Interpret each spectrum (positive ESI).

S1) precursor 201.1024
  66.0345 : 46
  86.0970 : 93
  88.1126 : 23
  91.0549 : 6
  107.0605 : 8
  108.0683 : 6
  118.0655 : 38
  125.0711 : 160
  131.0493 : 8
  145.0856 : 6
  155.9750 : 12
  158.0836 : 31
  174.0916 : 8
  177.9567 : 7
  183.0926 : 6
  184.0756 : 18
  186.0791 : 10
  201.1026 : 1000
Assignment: C12H13N2O+; most likely C12H12N2O as [M+H]+. No structure assigned. (p = 0.74). tR 2.1 min.
Fragment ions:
  66.0345: C4H4N+
  107.0605: C6H7N2+
  118.0655: C8H8N+
  125.0711: C6H9N2O+
  131.0493: C9H7O+
  158.0836: C10H10N2+•
  174.0916: C11H12NO+
  184.0756: C12H10NO+
  201.1026: C12H13N2O+ precursor

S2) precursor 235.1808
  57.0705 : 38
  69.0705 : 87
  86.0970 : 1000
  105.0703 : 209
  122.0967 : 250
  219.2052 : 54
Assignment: C14H23N2O+; most likely C14H22N2O as [M+H]+. No structure assigned. Likely class: Carboxylic acids and derivatives. (p = 0.99). tR 2.2 min.
Fragment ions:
  69.0705: C5H9+
  86.0970: C5H12N+
  105.0703: C8H9+
  122.0967: C8H12N+

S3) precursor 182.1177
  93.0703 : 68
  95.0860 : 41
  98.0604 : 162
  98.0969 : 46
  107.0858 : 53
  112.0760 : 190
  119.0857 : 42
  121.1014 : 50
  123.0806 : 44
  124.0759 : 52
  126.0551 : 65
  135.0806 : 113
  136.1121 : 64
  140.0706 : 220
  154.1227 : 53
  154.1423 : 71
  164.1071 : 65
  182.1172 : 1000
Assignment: Ion formula C10H16NO2+; adduct and structure open. (p = 0.99). tR 2.3 min.
Fragment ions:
  93.0703: C7H9+
  95.0860: C7H11+
  98.0604: C5H8NO+
  98.0969: C6H12N+
  107.0858: C8H11+
  112.0760: C6H10NO+
  119.0857: C9H11+
  121.1014: C9H13+
  123.0806: C8H11O+
  124.0759: C7H10NO+
  126.0551: C6H8NO2+
  135.0806: C9H11O+
  136.1121: C9H14N+
  140.0706: C7H10NO2+
  154.1227: C9H16NO+
  164.1071: C10H14NO+
  182.1172: C10H16NO2+ precursor

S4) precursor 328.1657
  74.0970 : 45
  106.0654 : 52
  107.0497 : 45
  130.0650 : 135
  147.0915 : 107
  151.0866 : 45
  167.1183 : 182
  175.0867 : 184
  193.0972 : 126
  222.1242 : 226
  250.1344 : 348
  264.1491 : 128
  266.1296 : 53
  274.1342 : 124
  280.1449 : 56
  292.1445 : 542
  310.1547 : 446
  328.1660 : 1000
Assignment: C18H22N3O3+; most likely C18H21N3O3 as [M+H]+. No structure assigned. (p = 0.81). tR 2.3 min.
Fragment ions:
  74.0970: C4H12N+
  106.0654: C7H8N+
  107.0497: C7H7O+
  130.0650: C9H8N+
  147.0915: C9H11N2+
  151.0866: C8H11N2O+
  167.1183: C9H15N2O+
  175.0867: C10H11N2O+
  193.0972: C10H13N2O2+
  222.1242: C11H16N3O2+
  250.1344: C16H16N3+
  264.1491: C17H18N3+
  266.1296: C16H16N3O+
  274.1342: C18H16N3+
  280.1449: C17H18N3O+
  292.1445: C18H18N3O+
  310.1547: C18H20N3O2+
  328.1660: C18H22N3O3+ precursor

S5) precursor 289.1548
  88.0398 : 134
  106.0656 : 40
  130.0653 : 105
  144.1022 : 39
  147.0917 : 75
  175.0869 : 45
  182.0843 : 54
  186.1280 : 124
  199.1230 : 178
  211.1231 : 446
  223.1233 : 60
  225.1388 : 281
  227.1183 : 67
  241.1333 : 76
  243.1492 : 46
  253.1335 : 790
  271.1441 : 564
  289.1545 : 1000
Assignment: C16H21N2O3+; most likely C16H20N2O3 as [M+H]+. No structure assigned. (p = 0.93). tR 2.2 min.
Fragment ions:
  88.0398: C3H6NO2+
  106.0656: C7H8N+
  130.0653: C9H8N+
  144.1022: C7H14NO2+
  147.0917: C9H11N2+
  175.0869: C10H11N2O+
  186.1280: C13H16N+
  199.1230: C13H15N2+
  211.1231: C14H15N2+
  223.1233: C15H15N2+
  225.1388: C15H17N2+
  227.1183: C14H15N2O+
  241.1333: C15H17N2O+
  243.1492: C15H19N2O+
  253.1335: C16H17N2O+
  271.1441: C16H19N2O2+
  289.1545: C16H21N2O3+ precursor

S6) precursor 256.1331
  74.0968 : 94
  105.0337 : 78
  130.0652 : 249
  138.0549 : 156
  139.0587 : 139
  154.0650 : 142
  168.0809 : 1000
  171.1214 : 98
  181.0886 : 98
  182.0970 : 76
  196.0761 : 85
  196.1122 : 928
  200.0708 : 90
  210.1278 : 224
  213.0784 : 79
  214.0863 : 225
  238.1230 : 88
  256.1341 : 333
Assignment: Ion formula C16H18NO2+; adduct and structure open. (p = 0.99). tR 2.2 min.
Fragment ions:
  74.0968: C4H12N+
  105.0337: C7H5O+
  130.0652: C9H8N+
  138.0549: C7H8NO2+
  154.0650: C11H8N+
  168.0809: C12H10N+
  182.0970: C13H12N+
  196.0761: C13H10NO+
  196.1122: C14H14N+
  200.0708: C12H10NO2+
  210.1278: C15H16N+
  214.0863: C13H12NO2+
  238.1230: C16H16NO+
  256.1341: C16H18NO2+ precursor

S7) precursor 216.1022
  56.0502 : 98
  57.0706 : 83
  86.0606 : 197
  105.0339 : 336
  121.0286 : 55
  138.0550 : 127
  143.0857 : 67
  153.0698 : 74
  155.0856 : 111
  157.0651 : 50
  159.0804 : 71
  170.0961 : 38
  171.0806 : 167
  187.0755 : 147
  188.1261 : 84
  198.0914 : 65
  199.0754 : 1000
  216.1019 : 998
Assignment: C13H14NO2+; most likely C13H13NO2 as [M+H]+. No structure assigned. (p = 0.81). tR 2.3 min.
Fragment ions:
  56.0502: C3H6N+
  57.0706: C4H9+
  86.0606: C4H8NO+
  105.0339: C7H5O+
  121.0286: C7H5O2+
  138.0550: C7H8NO2+
  143.0857: C11H11+
  153.0698: C12H9+
  155.0856: C12H11+
  157.0651: C11H9O+
  159.0804: C11H11O+
  171.0806: C12H11O+
  187.0755: C12H11O2+
  198.0914: C13H12NO+
  199.0754: C13H11O2+
  216.1019: C13H14NO2+ precursor

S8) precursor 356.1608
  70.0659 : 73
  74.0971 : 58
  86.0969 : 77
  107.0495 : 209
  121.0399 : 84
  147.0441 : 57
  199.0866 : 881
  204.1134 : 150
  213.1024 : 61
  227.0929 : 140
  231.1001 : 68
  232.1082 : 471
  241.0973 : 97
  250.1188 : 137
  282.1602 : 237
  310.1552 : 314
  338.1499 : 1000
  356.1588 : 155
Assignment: C19H22N3O4+; most likely C19H21N3O4 as [M+H]+. No structure assigned. (p = 0.81). tR 2.2 min.
Fragment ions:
  70.0659: C4H8N+
  74.0971: C4H12N+
  86.0969: C5H12N+
  107.0495: C7H7O+
  121.0399: C6H5N2O+
  147.0441: C9H7O2+
  199.0866: C12H11N2O+
  204.1134: C11H14N3O+
  213.1024: C13H13N2O+
  232.1082: C12H14N3O2+
  241.0973: C14H13N2O2+
  250.1188: C12H16N3O3+
  282.1602: C17H20N3O+
  310.1552: C18H20N3O2+
  338.1499: C19H20N3O3+
  356.1588: C19H22N3O4+ precursor

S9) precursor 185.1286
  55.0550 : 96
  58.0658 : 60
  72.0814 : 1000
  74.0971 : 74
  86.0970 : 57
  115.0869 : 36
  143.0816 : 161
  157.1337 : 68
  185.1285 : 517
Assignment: C9H17N2O2+; most likely C9H16N2O2 as [M+H]+. No structure assigned. (p = 0.99). tR 2.3 min.
Ranked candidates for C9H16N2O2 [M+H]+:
  5-propan-2-yl-3-propylimidazolidine-2,4-dione, CCCN1C(=O)NC(C(C)C)C1=O (0.14)
  other (0.86)
Fragment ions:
  55.0550: C4H7+
  58.0658: C3H8N+
  72.0814: C4H10N+
  74.0971: C4H12N+
  86.0970: C5H12N+
  143.0816: C6H11N2O2+
  157.1337: C8H17N2O+
  185.1285: C9H17N2O2+ precursor

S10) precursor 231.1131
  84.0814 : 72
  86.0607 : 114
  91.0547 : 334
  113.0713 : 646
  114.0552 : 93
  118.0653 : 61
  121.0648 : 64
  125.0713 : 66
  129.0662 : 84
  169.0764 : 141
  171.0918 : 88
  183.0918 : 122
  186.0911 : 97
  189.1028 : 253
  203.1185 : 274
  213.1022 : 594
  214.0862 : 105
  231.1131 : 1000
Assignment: Ion formula C13H15N2O2+; adduct and structure open. (p = 0.99). tR 2.1 min.
Fragment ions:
  84.0814: C5H10N+
  86.0607: C4H8NO+
  91.0547: C7H7+
  113.0713: C5H9N2O+
  114.0552: C5H8NO2+
  118.0653: C8H8N+
  121.0648: C8H9O+
  125.0713: C6H9N2O+
  129.0662: C5H9N2O2+
  169.0764: C11H9N2+
  171.0918: C11H11N2+
  183.0918: C12H11N2+
  186.0911: C12H12NO+
  189.1028: C11H13N2O+
  203.1185: C12H15N2O+
  213.1022: C13H13N2O+
  214.0862: C13H12NO2+
  231.1131: C13H15N2O2+ precursor

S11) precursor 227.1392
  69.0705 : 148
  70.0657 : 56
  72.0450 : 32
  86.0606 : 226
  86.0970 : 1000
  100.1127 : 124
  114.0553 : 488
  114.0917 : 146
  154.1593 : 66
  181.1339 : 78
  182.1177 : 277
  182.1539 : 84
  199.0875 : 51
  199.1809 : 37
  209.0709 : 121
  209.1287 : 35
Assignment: C11H19N2O3+; most likely C11H18N2O3 as [M+H]+. No structure assigned. Likely class: Carboxylic acids and derivatives. (p = 0.82). tR 2.2 min.
Ranked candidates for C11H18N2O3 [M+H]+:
  cyclo(L-Leu-L-4-Hyp), CC(C)CC1NC(=O)C2CC(O)CN2C1=O (0.15)
  CC(C)CC1NC(=O)C2C(O)CCN2C1=O (0.11)
  CCC(C)C1NC(=O)C2CC(O)CN2C1=O (0.06)
  CCC(C)C1NC(=O)C2C(O)CCN2C1=O (0.04)
  CC(C)CC1N=C(O)C2CCC(O)N2C1=O (0.03)
  other (0.61)
Fragment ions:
  69.0705: C5H9+
  70.0657: C4H8N+
  86.0606: C4H8NO+
  86.0970: C5H12N+
  100.1127: C6H14N+
  114.0553: C5H8NO2+
  114.0917: C6H12NO+
  181.1339: C10H17N2O+
  182.1177: C10H16NO2+

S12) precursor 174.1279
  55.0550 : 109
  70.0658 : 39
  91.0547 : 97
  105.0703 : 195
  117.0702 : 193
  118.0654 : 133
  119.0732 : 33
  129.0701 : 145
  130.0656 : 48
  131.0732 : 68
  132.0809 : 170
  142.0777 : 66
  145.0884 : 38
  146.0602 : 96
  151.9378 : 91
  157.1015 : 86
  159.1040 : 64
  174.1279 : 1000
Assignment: Ion formula C12H16N+; adduct and structure open. (p = 1.00). tR 2.3 min.
Ranked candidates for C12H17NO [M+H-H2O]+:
  2-(2-methylprop-2-enylamino)-1-phenylethanol, C=C(C)CNCC(O)c1ccccc1 (0.12)
  other (0.88)
Fragment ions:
  55.0550: C4H7+
  70.0658: C4H8N+
  91.0547: C7H7+
  105.0703: C8H9+
  117.0702: C9H9+
  118.0654: C8H8N+
  129.0701: C10H9+
  130.0656: C9H8N+
  131.0732: C9H9N+•
  132.0809: C9H10N+
  142.0777: C11H10+•
  145.0884: C10H11N+•
  157.1015: C12H13+
  159.1040: C11H13N+•
  174.1279: C12H16N+ precursor

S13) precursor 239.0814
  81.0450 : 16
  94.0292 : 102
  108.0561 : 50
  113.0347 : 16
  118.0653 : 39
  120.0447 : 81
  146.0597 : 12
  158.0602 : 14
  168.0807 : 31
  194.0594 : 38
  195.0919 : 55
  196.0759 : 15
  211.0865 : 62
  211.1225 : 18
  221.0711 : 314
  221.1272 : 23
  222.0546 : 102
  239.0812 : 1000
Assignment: C14H11N2O2+; most likely C14H10N2O2 as [M+H]+. No structure assigned. (p = 0.78). tR 2.1 min.
Fragment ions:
  81.0450: C4H5N2+
  94.0292: C5H4NO+
  113.0347: C4H5N2O2+
  118.0653: C8H8N+
  120.0447: C7H6NO+
  158.0602: C10H8NO+
  168.0807: C12H10N+
  194.0594: C13H8NO+
  195.0919: C13H11N2+
  196.0759: C13H10NO+
  211.0865: C13H11N2O+
  221.0711: C14H9N2O+
  222.0546: C14H8NO2+
  239.0812: C14H11N2O2+ precursor

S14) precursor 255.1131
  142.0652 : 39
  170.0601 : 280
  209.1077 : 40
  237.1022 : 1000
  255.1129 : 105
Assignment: C15H15N2O2+; most likely C15H14N2O2 as [M+H]+. No structure assigned. (p = 0.86). tR 2.3 min.
Fragment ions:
  170.0601: C11H8NO+
  209.1077: C14H13N2+
  237.1022: C15H13N2O+
  255.1129: C15H15N2O2+ precursor

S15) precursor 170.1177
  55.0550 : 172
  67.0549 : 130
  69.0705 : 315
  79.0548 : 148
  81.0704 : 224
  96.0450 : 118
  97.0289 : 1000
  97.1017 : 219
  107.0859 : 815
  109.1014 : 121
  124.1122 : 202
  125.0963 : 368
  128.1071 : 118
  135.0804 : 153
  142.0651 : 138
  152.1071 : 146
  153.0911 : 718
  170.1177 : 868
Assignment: C9H16NO2+; most likely C9H15NO2 as [M+H]+. No structure assigned. (p = 0.82). tR 2.1 min.
Fragment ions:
  55.0550: C4H7+
  67.0549: C5H7+
  69.0705: C5H9+
  79.0548: C6H7+
  81.0704: C6H9+
  96.0450: C5H6NO+
  97.0289: C5H5O2+
  97.1017: C7H13+
  107.0859: C8H11+
  109.1014: C8H13+
  124.1122: C8H14N+
  125.0963: C8H13O+
  128.1071: C7H14NO+
  135.0804: C9H11O+
  152.1071: C9H14NO+
  153.0911: C9H13O2+
  170.1177: C9H16NO2+ precursor

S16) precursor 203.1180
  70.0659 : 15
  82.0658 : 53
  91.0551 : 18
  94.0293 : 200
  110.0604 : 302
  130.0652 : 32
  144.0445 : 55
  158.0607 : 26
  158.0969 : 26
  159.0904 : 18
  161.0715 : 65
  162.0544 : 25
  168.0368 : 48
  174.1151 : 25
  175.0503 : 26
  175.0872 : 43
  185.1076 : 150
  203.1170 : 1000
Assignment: Ion formula C12H15N2O+; adduct and structure open. (p = 0.99). tR 2.2 min.
Fragment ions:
  70.0659: C4H8N+
  82.0658: C5H8N+
  91.0551: C7H7+
  94.0293: C5H4NO+
  110.0604: C6H8NO+
  130.0652: C9H8N+
  144.0445: C9H6NO+
  158.0607: C10H8NO+
  158.0969: C11H12N+
  161.0715: C9H9N2O+
  175.0872: C10H11N2O+
  185.1076: C12H13N2+
  203.1170: C12H15N2O+ precursor

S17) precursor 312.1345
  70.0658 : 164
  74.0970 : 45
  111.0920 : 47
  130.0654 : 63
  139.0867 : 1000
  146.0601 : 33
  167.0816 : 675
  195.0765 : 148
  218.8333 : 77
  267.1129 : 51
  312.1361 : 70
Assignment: Formula C17H17N3O3 ([M+H]+), rings plus double bonds: 11. No structure assigned. tR 2.2 min.
Fragment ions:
  70.0658: C4H8N+
  111.0920: C6H11N2+
  130.0654: C9H8N+
  139.0867: C7H11N2O+
  167.0816: C8H11N2O2+
  195.0765: C9H11N2O3+
  267.1129: C16H15N2O2+
  312.1361: C17H18N3O3+ precursor

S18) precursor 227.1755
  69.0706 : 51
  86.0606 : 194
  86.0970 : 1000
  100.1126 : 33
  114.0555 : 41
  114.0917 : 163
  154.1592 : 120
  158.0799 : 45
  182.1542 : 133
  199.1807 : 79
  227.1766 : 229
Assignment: Ion formula C12H23N2O2+; adduct and structure open. Likely class: Carboxylic acids and derivatives. (p = 1.00). tR 2.1 min.
Fragment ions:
  69.0706: C5H9+
  86.0606: C4H8NO+
  86.0970: C5H12N+
  114.0555: C5H8NO2+
  114.0917: C6H12NO+
  154.1592: C10H20N+
  182.1542: C11H20NO+
  199.1807: C11H23N2O+
  227.1766: C12H23N2O2+ precursor

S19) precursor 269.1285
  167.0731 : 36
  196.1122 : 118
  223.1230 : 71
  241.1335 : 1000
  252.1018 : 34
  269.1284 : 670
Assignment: C16H17N2O2+; most likely C16H16N2O2 as [M+H]+. No structure assigned. (p = 0.96). tR 2.4 min.
Ranked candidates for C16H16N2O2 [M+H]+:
  1-butyl-9H-pyrido[3,4-b]indole-3-carboxylic acid, CCCCc1nc(C(=O)O)cc2c1[nH]c1ccccc12 (0.35)
  CC(C)Cc1nc(C(=O)O)cc2c1[nH]c1ccccc12 (in silico) (0.12)
  other (0.53)
Fragment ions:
  196.1122: C14H14N+
  223.1230: C15H15N2+
  241.1335: C15H17N2O+
  269.1284: C16H17N2O2+ precursor

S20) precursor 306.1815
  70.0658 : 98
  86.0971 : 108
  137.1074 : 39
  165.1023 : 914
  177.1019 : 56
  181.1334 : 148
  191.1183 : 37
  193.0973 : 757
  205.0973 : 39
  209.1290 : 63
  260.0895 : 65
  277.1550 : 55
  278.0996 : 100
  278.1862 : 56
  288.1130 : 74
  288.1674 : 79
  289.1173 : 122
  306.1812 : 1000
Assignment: Best ion formula, uncertain: C16H24N3O3+. (p = 0.77). tR 2.3 min.
Fragment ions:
  70.0658: C4H8N+
  86.0971: C5H12N+
  137.1074: C8H13N2+
  165.1023: C9H13N2O+
  177.1019: C10H13N2O+
  181.1334: C10H17N2O+
  191.1183: C11H15N2O+
  193.0973: C10H13N2O2+
  205.0973: C11H13N2O2+
  209.1290: C11H17N2O2+
  277.1550: C15H21N2O3+
  278.1862: C15H24N3O2+
  306.1812: C16H24N3O3+ precursor

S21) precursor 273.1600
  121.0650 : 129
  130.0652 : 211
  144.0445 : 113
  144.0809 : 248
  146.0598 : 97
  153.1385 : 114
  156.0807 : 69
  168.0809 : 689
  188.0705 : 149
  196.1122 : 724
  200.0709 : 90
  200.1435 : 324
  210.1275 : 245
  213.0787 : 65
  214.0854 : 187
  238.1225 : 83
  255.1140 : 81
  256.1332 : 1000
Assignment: C16H21N2O2+; most likely C16H20N2O2 as [M+H]+. No structure assigned. (p = 0.91). tR 2.3 min.
Fragment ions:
  121.0650: C8H9O+
  130.0652: C9H8N+
  144.0445: C9H6NO+
  144.0809: C10H10N+
  146.0598: C9H8NO+
  153.1385: C9H17N2+
  156.0807: C11H10N+
  168.0809: C12H10N+
  188.0705: C11H10NO2+
  196.1122: C14H14N+
  200.0709: C12H10NO2+
  200.1435: C14H18N+
  210.1275: C15H16N+
  238.1225: C16H16NO+
  256.1332: C16H18NO2+

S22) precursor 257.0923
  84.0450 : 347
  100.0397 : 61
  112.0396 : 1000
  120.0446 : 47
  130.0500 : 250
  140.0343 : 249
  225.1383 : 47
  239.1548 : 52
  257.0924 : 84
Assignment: Ion formula C14H13N2O3+; adduct and structure open. (p = 1.00). tR 2.3 min.
Fragment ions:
  84.0450: C4H6NO+
  100.0397: C4H6NO2+
  112.0396: C5H6NO2+
  120.0446: C7H6NO+
  130.0500: C5H8NO3+
  140.0343: C6H6NO3+
  257.0924: C14H13N2O3+ precursor

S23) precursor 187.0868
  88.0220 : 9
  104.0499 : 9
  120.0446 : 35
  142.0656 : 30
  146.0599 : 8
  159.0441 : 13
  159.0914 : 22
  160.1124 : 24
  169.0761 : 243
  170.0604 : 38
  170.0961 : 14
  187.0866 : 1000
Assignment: C11H11N2O+; most likely C11H10N2O as [M+H]+. No structure assigned. (p = 0.71). tR 2.2 min.
Fragment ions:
  120.0446: C7H6NO+
  142.0656: C10H8N+
  159.0914: C10H11N2+
  169.0761: C11H9N2+
  170.0604: C11H8NO+
  187.0866: C11H11N2O+ precursor

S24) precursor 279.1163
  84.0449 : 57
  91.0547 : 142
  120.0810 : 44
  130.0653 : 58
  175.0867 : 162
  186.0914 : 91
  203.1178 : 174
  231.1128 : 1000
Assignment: C14H19N2O2S+; most likely C14H18N2O2S as [M+H]+. No structure assigned. Likely class: Carboxylic acids and derivatives. (p = 1.00). tR 2.2 min.
Ranked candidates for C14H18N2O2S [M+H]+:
  3-benzyl-6-(2-methylsulfanylethyl)piperazine-2,5-dione, CSCCC1NC(=O)C(Cc2ccccc2)NC1=O (in silico) (0.21)
  other (0.79)
Fragment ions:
  84.0449: C4H6NO+
  91.0547: C7H7+
  120.0810: C8H10N+
  130.0653: C9H8N+
  175.0867: C10H11N2O+
  186.0914: C12H12NO+
  203.1178: C12H15N2O+
  231.1128: C13H15N2O2+

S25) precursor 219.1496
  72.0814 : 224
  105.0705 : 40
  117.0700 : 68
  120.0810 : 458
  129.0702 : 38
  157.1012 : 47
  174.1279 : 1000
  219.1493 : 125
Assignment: Ion formula C13H19N2O+; adduct and structure open. Likely class: Carboxylic acids and derivatives. (p = 1.00). tR 2.3 min.
Ranked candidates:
  3-benzyl-6,6-dimethylpiperazin-2-one, CC1(C)CNC(Cc2ccccc2)C(=O)N1 as [M+H]+ (0.15)
  2-[(2-hydroxy-2-phenylethyl)amino]-3-methylbutanamide, CC(C)C(NCC(O)c1ccccc1)C(N)=O as [M+H-H2O]+ (0.04)
  other (0.81)
Fragment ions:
  72.0814: C4H10N+
  117.0700: C9H9+
  120.0810: C8H10N+
  157.1012: C12H13+
  174.1279: C12H16N+
  219.1493: C13H19N2O+ precursor

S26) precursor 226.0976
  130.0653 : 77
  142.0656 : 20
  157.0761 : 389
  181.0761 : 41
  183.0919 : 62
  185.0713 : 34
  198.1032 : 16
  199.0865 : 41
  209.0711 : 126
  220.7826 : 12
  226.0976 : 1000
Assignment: C13H12N3O+; most likely C13H11N3O as [M+H]+. No structure assigned. (p = 0.99). tR 2.2 min.
Ranked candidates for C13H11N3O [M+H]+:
  5-[(Z)-indol-3-ylidenemethyl]-2-methyl-1H-imidazol-4-ol, Cc1nc(O)c(C=C2C=Nc3ccccc32)[nH]1 (0.48)
  5-(indol-2-ylidenemethyl)-2-methyl-1H-imidazol-4-ol, Cc1nc(O)c(C=C2C=c3ccccc3=N2)[nH]1 (0.17)
  other (0.35)
Fragment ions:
  130.0653: C9H8N+
  142.0656: C10H8N+
  157.0761: C10H9N2+
  181.0761: C12H9N2+
  183.0919: C12H11N2+
  185.0713: C11H9N2O+
  198.1032: C12H12N3+
  199.0865: C12H11N2O+
  209.0711: C13H9N2O+
  226.0976: C13H12N3O+ precursor

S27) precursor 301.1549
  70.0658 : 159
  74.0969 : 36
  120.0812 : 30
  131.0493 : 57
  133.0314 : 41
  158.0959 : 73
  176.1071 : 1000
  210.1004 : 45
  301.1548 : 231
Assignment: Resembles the [M+H-H2O]+ spectrum of Prolylyphenylalanine (O=C(O)C(Cc1ccccc1)N=C(O)C1CCCN1, m/z 245.1285); the precursor differs by +C3H4O. Ion formula C17H21N2O3+. The link is tentative. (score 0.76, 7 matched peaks). tR 2.3 min.
Fragment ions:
  70.0658: C4H8N+
  120.0812: C8H10N+
  131.0493: C9H7O+
  176.1071: C11H14NO+
  301.1548: C17H21N2O3+ precursor

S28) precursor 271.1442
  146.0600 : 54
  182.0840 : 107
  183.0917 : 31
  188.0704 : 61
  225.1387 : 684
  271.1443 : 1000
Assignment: Ion formula C16H19N2O2+; adduct and structure open. (p = 0.99). tR 2.2 min.
Fragment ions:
  146.0600: C9H8NO+
  182.0840: C12H10N2+•
  183.0917: C12H11N2+
  188.0704: C11H10NO2+
  225.1387: C15H17N2+
  271.1443: C16H19N2O2+ precursor

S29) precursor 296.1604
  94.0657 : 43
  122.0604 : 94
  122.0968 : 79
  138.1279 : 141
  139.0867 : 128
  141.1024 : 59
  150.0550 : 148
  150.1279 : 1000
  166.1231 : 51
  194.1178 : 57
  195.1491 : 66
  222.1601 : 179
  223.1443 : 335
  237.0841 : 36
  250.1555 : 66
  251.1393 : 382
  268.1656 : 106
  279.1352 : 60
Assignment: Best ion formula, uncertain: C14H22N3O4+. (p = 0.74). tR 2.2 min.
Fragment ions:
  94.0657: C6H8N+
  122.0604: C7H8NO+
  122.0968: C8H12N+
  138.1279: C9H16N+
  139.0867: C7H11N2O+
  141.1024: C7H13N2O+
  150.0550: C8H8NO2+
  150.1279: C10H16N+
  166.1231: C10H16NO+
  194.1178: C11H16NO2+
  195.1491: C11H19N2O+
  222.1601: C12H20N3O+
  223.1443: C12H19N2O2+
  250.1555: C13H20N3O2+
  251.1393: C13H19N2O3+
  268.1656: C13H22N3O3+
  279.1352: C14H19N2O4+

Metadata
Sample origin: Bacillus subtilis
Study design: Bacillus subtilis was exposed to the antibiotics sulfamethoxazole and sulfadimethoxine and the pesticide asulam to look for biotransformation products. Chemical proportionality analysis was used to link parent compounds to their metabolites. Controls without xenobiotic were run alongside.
Treatment: untreated control
Title: ChemProp2-Xenobiotic Metabolism
